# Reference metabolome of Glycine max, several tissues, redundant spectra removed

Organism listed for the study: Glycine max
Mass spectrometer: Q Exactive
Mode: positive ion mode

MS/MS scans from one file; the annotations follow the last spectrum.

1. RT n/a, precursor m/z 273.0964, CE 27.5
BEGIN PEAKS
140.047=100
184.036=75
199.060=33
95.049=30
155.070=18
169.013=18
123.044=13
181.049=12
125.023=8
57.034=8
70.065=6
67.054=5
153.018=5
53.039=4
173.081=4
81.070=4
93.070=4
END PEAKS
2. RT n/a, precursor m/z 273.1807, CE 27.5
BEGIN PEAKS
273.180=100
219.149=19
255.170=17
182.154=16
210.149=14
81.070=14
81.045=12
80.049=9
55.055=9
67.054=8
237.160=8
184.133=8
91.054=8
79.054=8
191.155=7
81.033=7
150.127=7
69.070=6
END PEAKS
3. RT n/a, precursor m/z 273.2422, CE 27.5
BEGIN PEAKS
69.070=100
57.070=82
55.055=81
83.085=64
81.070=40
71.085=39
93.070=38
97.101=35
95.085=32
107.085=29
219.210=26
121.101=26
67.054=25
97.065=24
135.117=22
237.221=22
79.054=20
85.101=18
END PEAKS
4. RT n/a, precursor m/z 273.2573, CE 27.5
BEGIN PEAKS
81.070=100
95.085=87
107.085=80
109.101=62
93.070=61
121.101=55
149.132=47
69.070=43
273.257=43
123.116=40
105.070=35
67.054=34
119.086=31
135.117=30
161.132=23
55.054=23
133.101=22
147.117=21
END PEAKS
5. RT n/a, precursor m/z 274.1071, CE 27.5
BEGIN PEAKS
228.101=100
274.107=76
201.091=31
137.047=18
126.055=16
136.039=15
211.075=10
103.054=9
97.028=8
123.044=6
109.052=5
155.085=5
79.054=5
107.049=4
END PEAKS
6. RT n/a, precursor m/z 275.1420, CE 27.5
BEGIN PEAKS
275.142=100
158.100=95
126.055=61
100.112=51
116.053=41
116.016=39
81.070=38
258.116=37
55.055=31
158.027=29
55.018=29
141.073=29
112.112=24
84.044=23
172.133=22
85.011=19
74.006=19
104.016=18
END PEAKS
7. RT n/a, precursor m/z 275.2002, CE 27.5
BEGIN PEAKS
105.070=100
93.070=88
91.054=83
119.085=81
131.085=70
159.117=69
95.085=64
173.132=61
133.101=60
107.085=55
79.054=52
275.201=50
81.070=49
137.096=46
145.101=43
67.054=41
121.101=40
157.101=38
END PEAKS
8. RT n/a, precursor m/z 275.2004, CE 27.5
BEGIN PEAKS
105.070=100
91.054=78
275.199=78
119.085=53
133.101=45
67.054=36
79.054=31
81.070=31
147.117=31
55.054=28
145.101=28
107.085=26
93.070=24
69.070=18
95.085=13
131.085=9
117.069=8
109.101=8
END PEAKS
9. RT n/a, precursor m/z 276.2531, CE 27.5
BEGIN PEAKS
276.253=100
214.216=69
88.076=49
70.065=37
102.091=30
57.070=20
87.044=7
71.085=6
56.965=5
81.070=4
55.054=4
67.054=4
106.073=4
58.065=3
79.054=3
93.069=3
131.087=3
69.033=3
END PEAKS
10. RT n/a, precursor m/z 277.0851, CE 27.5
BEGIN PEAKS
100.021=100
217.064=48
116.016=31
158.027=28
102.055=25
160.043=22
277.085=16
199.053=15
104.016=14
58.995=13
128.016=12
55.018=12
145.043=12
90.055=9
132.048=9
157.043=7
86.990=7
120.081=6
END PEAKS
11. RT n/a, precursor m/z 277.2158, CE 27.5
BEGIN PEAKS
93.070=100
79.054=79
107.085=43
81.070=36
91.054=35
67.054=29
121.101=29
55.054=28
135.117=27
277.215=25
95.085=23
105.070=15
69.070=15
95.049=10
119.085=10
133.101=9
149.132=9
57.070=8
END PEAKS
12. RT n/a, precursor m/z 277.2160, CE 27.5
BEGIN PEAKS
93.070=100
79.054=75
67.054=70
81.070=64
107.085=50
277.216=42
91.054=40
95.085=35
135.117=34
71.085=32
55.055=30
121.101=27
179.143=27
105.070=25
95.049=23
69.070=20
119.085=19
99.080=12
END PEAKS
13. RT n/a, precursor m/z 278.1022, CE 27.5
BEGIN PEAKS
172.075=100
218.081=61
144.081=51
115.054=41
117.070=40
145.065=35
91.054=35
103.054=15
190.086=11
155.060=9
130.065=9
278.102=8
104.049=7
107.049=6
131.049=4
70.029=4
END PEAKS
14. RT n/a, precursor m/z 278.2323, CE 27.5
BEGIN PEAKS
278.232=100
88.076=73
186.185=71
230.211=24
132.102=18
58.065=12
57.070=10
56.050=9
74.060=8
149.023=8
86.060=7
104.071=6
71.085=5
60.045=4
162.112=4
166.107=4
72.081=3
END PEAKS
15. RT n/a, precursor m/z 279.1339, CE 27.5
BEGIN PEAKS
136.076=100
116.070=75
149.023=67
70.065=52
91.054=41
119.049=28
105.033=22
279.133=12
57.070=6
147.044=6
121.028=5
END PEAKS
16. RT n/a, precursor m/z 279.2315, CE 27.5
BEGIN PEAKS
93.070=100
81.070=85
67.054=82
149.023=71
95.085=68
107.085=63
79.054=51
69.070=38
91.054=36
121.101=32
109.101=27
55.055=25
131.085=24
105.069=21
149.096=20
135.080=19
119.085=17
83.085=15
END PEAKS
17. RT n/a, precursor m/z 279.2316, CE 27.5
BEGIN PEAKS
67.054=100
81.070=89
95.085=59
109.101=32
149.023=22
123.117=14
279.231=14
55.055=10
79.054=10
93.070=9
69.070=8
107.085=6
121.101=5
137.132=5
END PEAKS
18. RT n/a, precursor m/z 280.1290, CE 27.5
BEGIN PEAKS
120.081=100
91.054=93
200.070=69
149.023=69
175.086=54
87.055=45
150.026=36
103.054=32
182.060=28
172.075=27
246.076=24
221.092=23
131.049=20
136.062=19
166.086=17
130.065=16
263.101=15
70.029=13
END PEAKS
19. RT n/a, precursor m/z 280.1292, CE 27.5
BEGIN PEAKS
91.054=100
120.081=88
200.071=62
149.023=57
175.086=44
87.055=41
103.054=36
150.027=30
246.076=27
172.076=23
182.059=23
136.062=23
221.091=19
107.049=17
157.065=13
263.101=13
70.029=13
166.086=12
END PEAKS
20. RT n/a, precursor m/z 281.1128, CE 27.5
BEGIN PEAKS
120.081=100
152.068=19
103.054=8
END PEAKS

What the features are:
1 (273.0964): Likely formula C12H16O7 ([M+H]+, ion C12H17O7+). Class: Benzene and substituted derivatives. Estimated probability 0.96.
Peak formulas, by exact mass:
53.039 C4H5+
57.034 C3H5O+
67.054 C5H7+
81.070 C6H9+ (C6H8O7 lost)
93.070 C7H9+ (C5H8O7 lost)
95.049 C6H7O+ (C6H10O6 lost)
123.044 C7H7O2+ (C5H10O5 lost)
125.023 C6H5O3+ (C6H12O4 lost)
140.047 C7H8O3+•
153.018 C7H5O4+ (C5H12O3 lost)
155.070 C8H11O3+ (C4H6O4 lost)
169.013 C7H5O5+ (C5H12O2 lost)
173.081 C8H13O4+ (C4H4O3 lost)
181.049 C9H9O4+ (C3H8O3 lost)
184.036 C8H8O5+•
199.060 C9H11O5+ (C3H6O2 lost)
Possible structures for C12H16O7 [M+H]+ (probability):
COc1cc(C(=O)O)cc(OC)c1OCC(O)CO (in silico), p=13%
2,3-dihydroxypropyl 4-hydroxy-3,5-dimethoxybenzoate, COc1cc(C(=O)OCC(O)CO)cc(OC)c1O, p=10%
COc1cc(C(=O)OC(CO)CO)cc(OC)c1O, p=10%
COc1cc(C(=O)O)cc(OC)c1OC(CO)CO (in silico), p=3%
none of these, p=64%
2 (273.1807): Best ion formula, uncertain: C13H25N2O4+.
Peak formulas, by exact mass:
55.055 C4H7+
67.054 C5H7+
69.070 C5H9+
79.054 C6H7+ (C7H18N2O4 lost)
80.049 C5H6N+ (C8H19NO4 lost)
81.033 C5H5O+ (C8H20N2O3 lost)
81.045 C4H5N2+ (C9H20O4 lost)
81.070 C6H9+ (C7H16N2O4 lost)
91.054 C7H7+ (C6H18N2O4 lost)
150.127 C10H16N+ (C3H9NO4 lost)
182.154 C11H20NO+ (C2H5NO3 lost)
184.133 C10H18NO2+ (C3H7NO2 lost)
191.155 C12H19N2+ (CH6O4 lost)
210.149 C12H20NO2+ (CH5NO2 lost)
219.149 C13H19N2O+ (3 H2O lost)
237.160 C13H21N2O2+ (2 H2O lost)
255.170 C13H23N2O3+ (H2O lost)
273.180 C13H25N2O4+ (precursor)
3 (273.2422): Likely formula C16H32O3 ([M+H]+, ion C16H33O3+). Class: Fatty Acyls. Estimated probability 0.99.
Peak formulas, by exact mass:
55.055 C4H7+
57.070 C4H9+
67.054 C5H7+
69.070 C5H9+
71.085 C5H11+
79.054 C6H7+ (C10H26O3 lost)
81.070 C6H9+ (C10H24O3 lost)
83.085 C6H11+ (C10H22O3 lost)
85.101 C6H13+ (C10H20O3 lost)
93.070 C7H9+ (C9H24O3 lost)
95.085 C7H11+ (C9H22O3 lost)
97.065 C6H9O+ (C10H24O2 lost)
97.101 C7H13+ (C9H20O3 lost)
107.085 C8H11+ (C8H22O3 lost)
121.101 C9H13+ (C7H20O3 lost)
135.117 C10H15+ (C6H18O3 lost)
219.210 C16H27+ (3 H2O lost)
237.221 C16H29O+ (2 H2O lost)
4 (273.2573): Ion formula C20H33+; adduct and structure open.
Peak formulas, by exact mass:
55.054 C4H7+
67.054 C5H7+
69.070 C5H9+
81.070 C6H9+ (C14H24 lost)
93.070 C7H9+ (C13H24 lost)
95.085 C7H11+ (C13H22 lost)
105.070 C8H9+ (C12H24 lost)
107.085 C8H11+ (C12H22 lost)
109.101 C8H13+ (C12H20 lost)
119.086 C9H11+ (C11H22 lost)
121.101 C9H13+ (C11H20 lost)
123.116 C9H15+ (C11H18 lost)
133.101 C10H13+ (C10H20 lost)
135.117 C10H15+ (C10H18 lost)
147.117 C11H15+ (C9H18 lost)
149.132 C11H17+ (C9H16 lost)
161.132 C12H17+ (C8H16 lost)
273.257 C20H33+ (precursor)
5 (274.1071): Likely formula C15H15NO4 ([M+H]+, ion C15H16NO4+). Class: Carboxylic acids and derivatives. Estimated probability 0.97.
Peak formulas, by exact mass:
79.054 C6H7+ (C9H9NO4 lost)
97.028 C5H5O2+ (C10H11NO2 lost)
103.054 C8H7+ (C7H9NO4 lost)
107.049 C7H7O+ (C8H9NO3 lost)
123.044 C7H7O2+ (C8H9NO2 lost)
126.055 C6H8NO2+ (C9H8O2 lost)
136.039 C7H6NO2+ (C8H10O2 lost)
137.047 C7H7NO2+•
155.085 C12H11+ (C3H5NO4 lost)
201.091 C13H13O2+ (C2H3NO2 lost)
211.075 C14H11O2+ (CH5NO2 lost)
228.101 C14H14NO2+ (CH2O2 lost)
274.107 C15H16NO4+ (precursor)
6 (275.1420): Likely formula C12H22N2O3S ([M+H]+, ion C12H23N2O3S+).
Peak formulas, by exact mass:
55.018 C3H3O+
55.055 C4H7+
74.006 C2H4NS+
81.070 C6H9+ (C6H14N2O3S lost)
84.044 C4H6NO+ (C8H17NO2S lost)
85.011 C4H5S+ (C8H18N2O3 lost)
100.112 C6H14N+ (C6H9NO3S lost)
104.016 C3H6NOS+ (C9H17NO2 lost)
112.112 C7H14N+ (C5H9NO3S lost)
116.016 C4H6NOS+ (C8H17NO2 lost)
116.053 C5H10NS+ (C7H13NO3 lost)
126.055 C6H8NO2+ (C6H15NOS lost)
141.073 C8H13S+ (C4H10N2O3 lost)
158.027 C6H8NO2S+ (C6H15NO lost)
158.100 C8H16NS+ (C4H7NO3 lost)
172.133 C9H18NO2+ (C3H5NOS lost)
258.116 C12H20NO3S+ (NH3 lost)
275.142 C12H23N2O3S+ (precursor)
7 (275.2002): Ion formula C18H27O2+; adduct and structure open. Class: Fatty Acyls. Estimated probability 1.00.
Peak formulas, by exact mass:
67.054 C5H7+
79.054 C6H7+ (C12H20O2 lost)
81.070 C6H9+ (C12H18O2 lost)
91.054 C7H7+ (C11H20O2 lost)
93.070 C7H9+ (C11H18O2 lost)
95.085 C7H11+ (C11H16O2 lost)
105.070 C8H9+ (C10H18O2 lost)
107.085 C8H11+ (C10H16O2 lost)
119.085 C9H11+ (C9H16O2 lost)
121.101 C9H13+ (C9H14O2 lost)
131.085 C10H11+ (C8H16O2 lost)
133.101 C10H13+ (C8H14O2 lost)
137.096 C9H13O+ (C9H14O lost)
145.101 C11H13+ (C7H14O2 lost)
157.101 C12H13+ (C6H14O2 lost)
159.117 C12H15+ (C6H12O2 lost)
173.132 C13H17+ (C5H10O2 lost)
275.201 C18H27O2+ (precursor)
8 (275.2004): Ion formula C18H27O2+; adduct and structure open. Class: Fatty Acyls.
Peak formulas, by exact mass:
55.054 C4H7+
67.054 C5H7+
69.070 C5H9+
79.054 C6H7+ (C12H20O2 lost)
81.070 C6H9+ (C12H18O2 lost)
91.054 C7H7+ (C11H20O2 lost)
93.070 C7H9+ (C11H18O2 lost)
95.085 C7H11+ (C11H16O2 lost)
105.070 C8H9+ (C10H18O2 lost)
107.085 C8H11+ (C10H16O2 lost)
109.101 C8H13+ (C10H14O2 lost)
117.069 C9H9+ (C9H18O2 lost)
119.085 C9H11+ (C9H16O2 lost)
131.085 C10H11+ (C8H16O2 lost)
133.101 C10H13+ (C8H14O2 lost)
145.101 C11H13+ (C7H14O2 lost)
147.117 C11H15+ (C7H12O2 lost)
275.199 C18H27O2+ (precursor)
9 (276.2531): Likely formula C15H33NO3 ([M+H]+, ion C15H34NO3+).
Peak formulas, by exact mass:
55.054 C4H7+
57.070 C4H9+
58.065 C3H8N+
67.054 C5H7+
69.033 C4H5O+
70.065 C4H8N+
71.085 C5H11+
79.054 C6H7+ (C9H27NO3 lost)
81.070 C6H9+ (C9H25NO3 lost)
87.044 C4H7O2+ (C11H27NO lost)
88.076 C4H10NO+ (C11H24O2 lost)
93.069 C7H9+ (C8H25NO3 lost)
102.091 C5H12NO+ (C10H22O2 lost)
214.216 C13H28NO+ (C2H6O2 lost)
276.253 C15H34NO3+ (precursor)
Possible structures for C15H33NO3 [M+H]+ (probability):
CCCCCCCCCN(CCO)CCOCCO (in silico), p=20%
none of these, p=80%
10 (277.0851): Ion formula C10H17N2O5S+; adduct and structure open. Estimated probability 0.95.
Peak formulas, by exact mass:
55.018 C3H3O+
58.995 C2H3S+
86.990 C3H3OS+ (C7H14N2O4 lost)
90.055 C3H8NO2+ (C7H9NO3S lost)
100.021 C4H6NS+ (C6H11NO5 lost)
102.055 C4H8NO2+ (C6H9NO3S lost)
104.016 C3H6NOS+ (C7H11NO4 lost)
116.016 C4H6NOS+ (C6H11NO4 lost)
120.081 C8H10N+ (C2H7NO5S lost)
128.016 C5H6NOS+ (C5H11NO4 lost)
132.048 C5H10NOS+ (C5H7NO4 lost)
145.043 C5H9N2OS+ (C5H8O4 lost)
157.043 C6H9N2OS+ (C4H8O4 lost)
158.027 C6H8NO2S+ (C4H9NO3 lost)
160.043 C6H10NO2S+ (C4H7NO3 lost)
199.053 C8H11N2O2S+ (C2H6O3 lost)
217.064 C8H13N2O3S+ (C2H4O2 lost)
277.085 C10H17N2O5S+ (precursor)
11 (277.2158): Ion formula C18H29O2+; adduct and structure open. Estimated probability 1.00.
Peak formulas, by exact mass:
55.054 C4H7+
57.070 C4H9+
67.054 C5H7+
69.070 C5H9+
79.054 C6H7+ (C12H22O2 lost)
81.070 C6H9+ (C12H20O2 lost)
91.054 C7H7+ (C11H22O2 lost)
93.070 C7H9+ (C11H20O2 lost)
95.049 C6H7O+ (C12H22O lost)
95.085 C7H11+ (C11H18O2 lost)
105.070 C8H9+ (C10H20O2 lost)
107.085 C8H11+ (C10H18O2 lost)
119.085 C9H11+ (C9H18O2 lost)
121.101 C9H13+ (C9H16O2 lost)
133.101 C10H13+ (C8H16O2 lost)
135.117 C10H15+ (C8H14O2 lost)
149.132 C11H17+ (C7H12O2 lost)
277.215 C18H29O2+ (precursor)
12 (277.2160): Ion formula C18H29O2+; adduct and structure open.
Peak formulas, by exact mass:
55.055 C4H7+
67.054 C5H7+
69.070 C5H9+
71.085 C5H11+
79.054 C6H7+ (C12H22O2 lost)
81.070 C6H9+ (C12H20O2 lost)
91.054 C7H7+ (C11H22O2 lost)
93.070 C7H9+ (C11H20O2 lost)
95.049 C6H7O+ (C12H22O lost)
95.085 C7H11+ (C11H18O2 lost)
99.080 C6H11O+ (C12H18O lost)
105.070 C8H9+ (C10H20O2 lost)
107.085 C8H11+ (C10H18O2 lost)
119.085 C9H11+ (C9H18O2 lost)
121.101 C9H13+ (C9H16O2 lost)
135.117 C10H15+ (C8H14O2 lost)
179.143 C12H19O+ (C6H10O lost)
277.216 C18H29O2+ (precursor)
13 (278.1022): Ion formula C14H16NO5+; adduct and structure open. Estimated probability 0.95.
Peak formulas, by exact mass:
70.029 C3H4NO+
91.054 C7H7+ (C7H9NO5 lost)
103.054 C8H7+ (C6H9NO5 lost)
104.049 C7H6N+ (C7H10O5 lost)
107.049 C7H7O+ (C7H9NO4 lost)
115.054 C9H7+ (C5H9NO5 lost)
117.070 C9H9+ (C5H7NO5 lost)
130.065 C9H8N+ (C5H8O5 lost)
131.049 C9H7O+ (C5H9NO4 lost)
144.081 C10H10N+ (C4H6O5 lost)
145.065 C10H9O+ (C4H7NO4 lost)
172.075 C11H10NO+ (C3H6O4 lost)
190.086 C11H12NO2+ (C3H4O3 lost)
218.081 C12H12NO3+ (C2H4O2 lost)
278.102 C14H16NO5+ (precursor)
14 (278.2323): Ion formula C14H32NO4+; adduct and structure open. Class: Organonitrogen compounds. Estimated probability 0.97.
Peak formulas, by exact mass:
56.050 C3H6N+
57.070 C4H9+
58.065 C3H8N+
60.045 C2H6NO+
71.085 C5H11+
72.081 C4H10N+
74.060 C3H8NO+
86.060 C4H8NO+ (C10H24O3 lost)
88.076 C4H10NO+ (C10H22O3 lost)
104.071 C4H10NO2+ (C10H22O2 lost)
132.102 C6H14NO2+ (C8H18O2 lost)
162.112 C7H16NO3+ (C7H16O lost)
166.107 C6H16NO4+ (C8H16 lost)
186.185 C11H24NO+ (C3H8O3 lost)
230.211 C13H28NO2+ (CH4O2 lost)
278.232 C14H32NO4+ (precursor)
15 (279.1339): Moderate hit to tyrosyl-proline, NC(Cc1ccc(O)cc1)C(=O)N1CCCC1C(=O)O; C14H18N2O4 as [M+H]+. The formula is firmer than the structure. (Organic acids and derivatives > Carboxylic acids and derivatives).
Peak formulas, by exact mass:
70.065 C4H8N+
91.054 C7H7+ (C7H12N2O4 lost)
116.070 C5H10NO2+ (C9H9NO2 lost)
119.049 C8H7O+ (C6H12N2O3 lost)
136.076 C8H10NO+ (C6H9NO3 lost)
147.044 C9H7O2+ (C5H12N2O2 lost)
279.133 C14H19N2O4+ (precursor)
16 (279.2315): Ion formula C18H31O2+; adduct and structure open. Class: Fatty Acyls.
Peak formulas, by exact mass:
55.055 C4H7+
67.054 C5H7+
69.070 C5H9+
79.054 C6H7+
81.070 C6H9+ (C12H22O2 lost)
83.085 C6H11+ (C12H20O2 lost)
91.054 C7H7+ (C11H24O2 lost)
93.070 C7H9+ (C11H22O2 lost)
95.085 C7H11+ (C11H20O2 lost)
105.069 C8H9+ (C10H22O2 lost)
107.085 C8H11+ (C10H20O2 lost)
109.101 C8H13+ (C10H18O2 lost)
119.085 C9H11+ (C9H20O2 lost)
121.101 C9H13+ (C9H18O2 lost)
131.085 C10H11+ (C8H20O2 lost)
135.080 C9H11O+ (C9H20O lost)
149.096 C10H13O+ (C8H18O lost)
17 (279.2316): Ion formula C18H31O2+; adduct and structure open. Class: Fatty Acyls. Estimated probability 1.00.
Peak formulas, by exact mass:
55.055 C4H7+
67.054 C5H7+
69.070 C5H9+
79.054 C6H7+
81.070 C6H9+ (C12H22O2 lost)
93.070 C7H9+ (C11H22O2 lost)
95.085 C7H11+ (C11H20O2 lost)
107.085 C8H11+ (C10H20O2 lost)
109.101 C8H13+ (C10H18O2 lost)
121.101 C9H13+ (C9H18O2 lost)
123.117 C9H15+ (C9H16O2 lost)
137.132 C10H17+ (C8H14O2 lost)
279.231 C18H31O2+ (precursor)
18 (280.1290): Level 3: C13H17N3O4 | [M+H]+ | asparaginyl-phenylalanine or isomer | NC(=O)CC(N)C(=O)NC(Cc1ccccc1)C(=O)O. (Organic acids and derivatives > Carboxylic acids and derivatives).
Peak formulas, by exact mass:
87.055 C3H7N2O+ (C10H11NO3 lost)
91.054 C7H7+ (C6H11N3O4 lost)
103.054 C8H7+ (C5H11N3O4 lost)
120.081 C8H10N+ (C5H8N2O4 lost)
130.065 C9H8N+ (C4H10N2O4 lost)
131.049 C9H7O+ (C4H11N3O3 lost)
149.023 C8H5O3+ (C5H13N3O lost)
166.086 C9H12NO2+ (C4H6N2O2 lost)
172.075 C11H10NO+ (C2H8N2O3 lost)
175.086 C10H11N2O+ (C3H7NO3 lost)
182.060 C12H8NO+ (CH10N2O3 lost)
200.070 C12H10NO2+ (CH8N2O2 lost)
221.092 C11H13N2O3+ (C2H5NO lost)
263.101 C13H15N2O4+ (NH3 lost)
19 (280.1292): [M+H]+ of C13H17N3O4. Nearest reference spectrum asparaginyl-phenylalanine, NC(=O)CC(N)C(=O)NC(Cc1ccccc1)C(=O)O; the fit is partial, so an isomer is as likely. Compound class: Carboxylic acids and derivatives.
Peak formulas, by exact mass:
87.055 C3H7N2O+ (C10H11NO3 lost)
91.054 C7H7+ (C6H11N3O4 lost)
103.054 C8H7+ (C5H11N3O4 lost)
107.049 C7H7O+ (C6H11N3O3 lost)
120.081 C8H10N+ (C5H8N2O4 lost)
149.023 C8H5O3+ (C5H13N3O lost)
157.065 C11H9O+ (C2H9N3O3 lost)
166.086 C9H12NO2+ (C4H6N2O2 lost)
172.076 C11H10NO+ (C2H8N2O3 lost)
175.086 C10H11N2O+ (C3H7NO3 lost)
182.059 C12H8NO+ (CH10N2O3 lost)
200.071 C12H10NO2+ (CH8N2O2 lost)
221.091 C11H13N2O3+ (C2H5NO lost)
263.101 C13H15N2O4+ (NH3 lost)
20 (281.1128): Likely formula C13H16N2O5 ([M+H]+, ion C13H17N2O5+). Class: Carboxylic acids and derivatives. Estimated probability 0.95.
Peak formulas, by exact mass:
103.054 C8H7+ (C5H10N2O5 lost)
120.081 C8H10N+ (C5H7NO5 lost)
Possible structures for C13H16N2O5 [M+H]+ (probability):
H-phe-asp-oh, NC(Cc1ccccc1)C(=O)NC(CC(=O)O)C(=O)O, p=23%
Asp-Phe, NC(CC(=O)O)C(=O)NC(Cc1ccccc1)C(=O)O, p=4%
CC(NC(=O)NC(Cc1ccccc1)C(=O)O)C(=O)O (in silico), p=3%
none of these, p=70%
